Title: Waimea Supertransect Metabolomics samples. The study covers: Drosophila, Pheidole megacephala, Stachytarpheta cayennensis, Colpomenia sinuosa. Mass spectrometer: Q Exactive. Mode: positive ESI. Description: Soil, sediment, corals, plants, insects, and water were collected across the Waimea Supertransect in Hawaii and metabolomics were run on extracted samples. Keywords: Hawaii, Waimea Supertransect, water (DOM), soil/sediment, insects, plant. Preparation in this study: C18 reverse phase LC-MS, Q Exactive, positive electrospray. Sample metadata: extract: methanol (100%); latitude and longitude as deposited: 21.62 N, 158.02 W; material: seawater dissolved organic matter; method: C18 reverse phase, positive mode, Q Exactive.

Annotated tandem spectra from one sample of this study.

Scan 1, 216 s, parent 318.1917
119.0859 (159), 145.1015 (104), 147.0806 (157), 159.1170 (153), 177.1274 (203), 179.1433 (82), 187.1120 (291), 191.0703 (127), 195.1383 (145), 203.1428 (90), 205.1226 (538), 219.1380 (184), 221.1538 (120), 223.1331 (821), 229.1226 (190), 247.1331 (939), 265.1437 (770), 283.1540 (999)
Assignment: Main product ions: 283.1540 C15H23O5+, 247.1331 C15H19O3+, 223.1331 C13H19O3+. The ion is C15H28NO6+.

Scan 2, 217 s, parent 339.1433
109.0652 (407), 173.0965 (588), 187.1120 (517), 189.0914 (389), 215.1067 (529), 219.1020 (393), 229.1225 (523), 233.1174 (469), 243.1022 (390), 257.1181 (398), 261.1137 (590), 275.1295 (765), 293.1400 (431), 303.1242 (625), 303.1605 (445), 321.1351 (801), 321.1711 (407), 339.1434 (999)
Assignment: Assigned ions: 321.1351 C17H21O6+, 275.1295 C16H19O4+. The ion is C17H23O7+.

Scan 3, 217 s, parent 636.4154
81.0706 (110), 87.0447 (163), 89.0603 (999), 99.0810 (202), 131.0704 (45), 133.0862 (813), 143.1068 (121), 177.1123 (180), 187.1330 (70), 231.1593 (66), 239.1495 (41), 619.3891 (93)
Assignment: Main product ions: 133.0862 C6H13O3+, 89.0603 C4H9O2+. Ion C28H62NO14+, likely [M+NH4]+ of C28H58O14; structure open.

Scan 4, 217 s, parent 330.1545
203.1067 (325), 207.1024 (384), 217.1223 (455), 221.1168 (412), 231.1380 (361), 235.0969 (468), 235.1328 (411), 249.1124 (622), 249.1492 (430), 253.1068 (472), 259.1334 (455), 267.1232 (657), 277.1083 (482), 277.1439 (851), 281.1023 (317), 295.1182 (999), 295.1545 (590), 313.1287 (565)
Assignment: Peaks explained: 313.1287 C15H21O7+, 295.1182 C15H19O6+, 277.1083 C15H17O5+, 267.1232 C14H19O5+, 253.1068 C13H17O5+, 249.1124 C14H17O4+. Ion C15H24NO7+, likely [M+NH4]+ of C15H20O7; structure open.

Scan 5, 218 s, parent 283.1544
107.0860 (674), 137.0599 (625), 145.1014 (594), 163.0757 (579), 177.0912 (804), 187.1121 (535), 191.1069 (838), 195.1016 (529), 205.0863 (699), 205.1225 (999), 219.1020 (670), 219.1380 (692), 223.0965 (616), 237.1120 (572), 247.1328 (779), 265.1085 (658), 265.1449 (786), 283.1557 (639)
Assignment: Assigned ions: 205.1225 C13H17O2+, 191.1069 C12H15O2+, 177.0912 C11H13O2+. The ion is C15H23O5+. Possibly an in-source product of 1.

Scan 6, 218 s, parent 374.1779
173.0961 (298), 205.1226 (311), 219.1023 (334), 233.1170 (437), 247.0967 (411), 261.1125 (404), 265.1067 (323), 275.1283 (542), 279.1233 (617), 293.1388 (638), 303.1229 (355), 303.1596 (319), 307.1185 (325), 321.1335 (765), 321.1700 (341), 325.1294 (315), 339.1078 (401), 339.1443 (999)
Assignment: Main product ions: 339.1443 C17H23O7+, 321.1335 C17H21O6+. Ion C17H28NO8+, likely [M+NH4]+ of C17H24O8; structure open.

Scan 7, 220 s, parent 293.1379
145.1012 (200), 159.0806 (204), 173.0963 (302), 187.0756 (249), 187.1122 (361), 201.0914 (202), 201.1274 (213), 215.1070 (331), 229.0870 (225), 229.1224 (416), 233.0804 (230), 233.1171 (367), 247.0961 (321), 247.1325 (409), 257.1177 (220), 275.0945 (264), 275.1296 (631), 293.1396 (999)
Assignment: Peaks explained: 275.1296 C16H19O4+, 247.1325 C15H19O3+, 233.1171 C14H17O3+, 229.1224 C15H17O2+, 215.1070 C14H15O2+, 187.1122 C13H15O+. The ion is C16H21O5+. Possibly an in-source product of 2.

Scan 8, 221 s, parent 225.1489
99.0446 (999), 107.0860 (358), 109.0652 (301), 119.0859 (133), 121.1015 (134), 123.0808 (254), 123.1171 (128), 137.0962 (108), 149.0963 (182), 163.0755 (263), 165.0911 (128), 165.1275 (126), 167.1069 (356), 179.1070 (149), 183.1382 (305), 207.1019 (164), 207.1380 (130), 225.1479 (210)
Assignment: Assigned ions: 183.1382 C11H19O2+, 167.1069 C10H15O2+, 163.0755 C10H11O2+, 109.0652 C7H9O+, 107.0860 C8H11+, 99.0446 C5H7O2+. The ion is C13H21O3+.

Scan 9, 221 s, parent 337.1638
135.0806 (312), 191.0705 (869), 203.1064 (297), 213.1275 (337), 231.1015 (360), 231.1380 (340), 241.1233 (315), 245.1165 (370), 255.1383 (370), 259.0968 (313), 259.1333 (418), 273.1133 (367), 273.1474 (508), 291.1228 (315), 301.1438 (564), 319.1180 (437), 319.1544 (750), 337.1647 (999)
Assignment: Assigned ions: 319.1544 C18H23O5+, 191.0705 C11H11O3+. The ion is C18H25O6+.

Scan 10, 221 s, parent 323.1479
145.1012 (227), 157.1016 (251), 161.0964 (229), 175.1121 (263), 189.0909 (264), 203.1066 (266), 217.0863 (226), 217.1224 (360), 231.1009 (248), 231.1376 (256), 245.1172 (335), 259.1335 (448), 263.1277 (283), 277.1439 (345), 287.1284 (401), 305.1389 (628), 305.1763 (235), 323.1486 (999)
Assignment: Main product ions: 305.1389 C17H21O5+, 259.1335 C16H19O3+. The ion is C17H23O6+.

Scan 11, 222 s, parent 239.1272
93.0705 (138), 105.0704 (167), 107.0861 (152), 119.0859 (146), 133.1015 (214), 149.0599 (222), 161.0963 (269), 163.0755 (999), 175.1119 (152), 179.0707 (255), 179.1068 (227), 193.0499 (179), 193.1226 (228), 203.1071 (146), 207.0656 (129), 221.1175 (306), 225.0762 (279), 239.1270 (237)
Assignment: Main product ions: 221.1175 C13H17O3+, 179.0707 C10H11O3+, 163.0755 C10H11O2+, 161.0963 C11H13O+. Ion C13H19O4+, likely [M+H]+ of C13H18O4; structure open.

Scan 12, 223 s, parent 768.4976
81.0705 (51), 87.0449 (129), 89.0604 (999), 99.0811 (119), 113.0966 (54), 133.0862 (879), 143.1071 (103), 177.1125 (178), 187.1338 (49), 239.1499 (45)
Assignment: Assigned ions: 177.1125 C8H17O4+, 133.0862 C6H13O3+, 89.0604 C4H9O2+. Ion C34H74NO17+, likely [M+NH4]+ of C34H70O17; structure open.
Chance of each structure for C34H70O17 [M+NH4]+: 0.07 CCC(CO)(COCCOCCOCCOCCOCCOCCOCCO)COCCOCCOCCOCCOCCOCCOCCO (in silico); 0.04 CCC(COCCOCCOCCOCCO)(COCCOCCOCCOCCOCCO)COCCOCCOCCOCCOCCO (in silico); 0.89 something else

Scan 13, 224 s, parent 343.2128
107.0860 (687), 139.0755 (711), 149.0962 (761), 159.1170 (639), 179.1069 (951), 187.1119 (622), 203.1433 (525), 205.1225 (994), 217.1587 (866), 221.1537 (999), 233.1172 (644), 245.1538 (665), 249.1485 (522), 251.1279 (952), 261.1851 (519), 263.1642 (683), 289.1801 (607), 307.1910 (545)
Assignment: Main product ions: 221.1537 C14H21O2+, 217.1587 C15H21O+, 179.1069 C11H15O2+. Ion C18H31O6+, likely [M+H]+ of C18H30O6; structure open.

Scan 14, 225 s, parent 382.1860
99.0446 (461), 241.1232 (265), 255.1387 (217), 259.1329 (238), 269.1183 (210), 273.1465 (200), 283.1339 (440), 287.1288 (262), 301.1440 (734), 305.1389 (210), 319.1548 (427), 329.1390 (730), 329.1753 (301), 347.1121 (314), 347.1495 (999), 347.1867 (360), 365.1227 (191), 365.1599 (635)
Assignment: Main product ions: 347.1495 C19H23O6+, 301.1440 C18H21O4+. Ion C19H28NO7+, likely [M+NH4]+ of C19H24O7; structure open.

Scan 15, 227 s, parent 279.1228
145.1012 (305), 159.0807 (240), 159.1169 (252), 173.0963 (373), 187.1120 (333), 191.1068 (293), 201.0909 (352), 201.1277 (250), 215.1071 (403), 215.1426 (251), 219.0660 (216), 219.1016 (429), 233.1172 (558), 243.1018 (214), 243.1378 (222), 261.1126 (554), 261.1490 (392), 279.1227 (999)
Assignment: Main product ions: 261.1126 C15H17O4+, 233.1172 C14H17O3+, 219.1016 C13H15O3+. The ion is C15H19O5+.

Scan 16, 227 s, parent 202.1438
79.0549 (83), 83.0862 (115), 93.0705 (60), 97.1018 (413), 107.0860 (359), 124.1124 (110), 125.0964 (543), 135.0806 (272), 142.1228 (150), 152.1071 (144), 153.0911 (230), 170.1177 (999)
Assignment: Fragments: 170.1177 C9H16NO2+, 153.0911 C9H13O2+, 135.0806 C9H11O+, 125.0964 C8H13O+, 107.0860 C8H11+, 97.1018 C7H13+. Ion C10H20NO3+, likely [M+H]+ of C10H19NO3; structure open. Class: Fatty Acyls.
Chance of each structure for C10H19NO3 [M+H]+: 0.42 methyl 9-amino-9-oxononanoate, COC(=O)CCCCCCCC(N)=O; 0.03 10-amino-10-oxodecanoic acid, NC(=O)CCCCCCCCC(=O)O; 0.03 8-amino-3,6-dimethyl-8-oxooctanoic acid, CC(CCC(C)CC(=O)O)CC(N)=O; 0.52 something else

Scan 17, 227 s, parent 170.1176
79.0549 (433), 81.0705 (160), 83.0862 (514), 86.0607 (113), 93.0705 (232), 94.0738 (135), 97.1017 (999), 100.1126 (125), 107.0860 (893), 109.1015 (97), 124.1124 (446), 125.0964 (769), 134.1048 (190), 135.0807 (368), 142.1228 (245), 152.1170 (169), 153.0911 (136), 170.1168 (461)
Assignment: Fragments: 107.0860 C8H11+, 97.1017 C7H13+. The ion is C9H16NO2+. May be an in-source fragment.

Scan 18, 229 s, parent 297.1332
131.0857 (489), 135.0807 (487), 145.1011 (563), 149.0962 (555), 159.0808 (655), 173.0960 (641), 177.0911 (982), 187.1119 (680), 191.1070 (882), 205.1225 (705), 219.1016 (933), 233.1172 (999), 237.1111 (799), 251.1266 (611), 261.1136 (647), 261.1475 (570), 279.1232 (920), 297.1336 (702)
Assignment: Main product ions: 279.1232 C15H19O5+, 233.1172 C14H17O3+, 219.1016 C13H15O3+, 177.0911 C11H13O2+. Ion C15H21O6+, likely [M+H]+ of C15H20O6; structure open.

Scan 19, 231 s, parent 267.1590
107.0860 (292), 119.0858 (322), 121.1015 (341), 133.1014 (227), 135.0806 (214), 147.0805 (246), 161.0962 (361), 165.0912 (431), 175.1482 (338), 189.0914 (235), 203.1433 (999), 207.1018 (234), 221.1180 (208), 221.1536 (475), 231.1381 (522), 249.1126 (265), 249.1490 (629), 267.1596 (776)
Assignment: Peaks explained: 249.1490 C15H21O3+, 231.1381 C15H19O2+, 221.1536 C14H21O2+, 203.1433 C14H19O+. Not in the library, but it fragments like Damsin (C=C1C(=O)OC2C1CCC(C)C1CCC(=O)C12C) offset by +18.0106 = +H2O. That gives C15H23O4+. Likely change: water added: a hydrated form, or a less dehydrated ion of the same compound. The scaffold is a hypothesis.

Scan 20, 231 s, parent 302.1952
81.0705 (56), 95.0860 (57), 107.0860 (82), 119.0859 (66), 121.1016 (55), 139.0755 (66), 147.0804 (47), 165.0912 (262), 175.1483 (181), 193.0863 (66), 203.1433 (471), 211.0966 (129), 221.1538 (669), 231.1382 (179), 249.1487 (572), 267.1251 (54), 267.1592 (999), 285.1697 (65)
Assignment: Fragment formulas: 267.1592 C15H23O4+, 221.1538 C14H21O2+. Ion C15H28NO5+, likely [M+NH4]+ of C15H24O5; structure open.
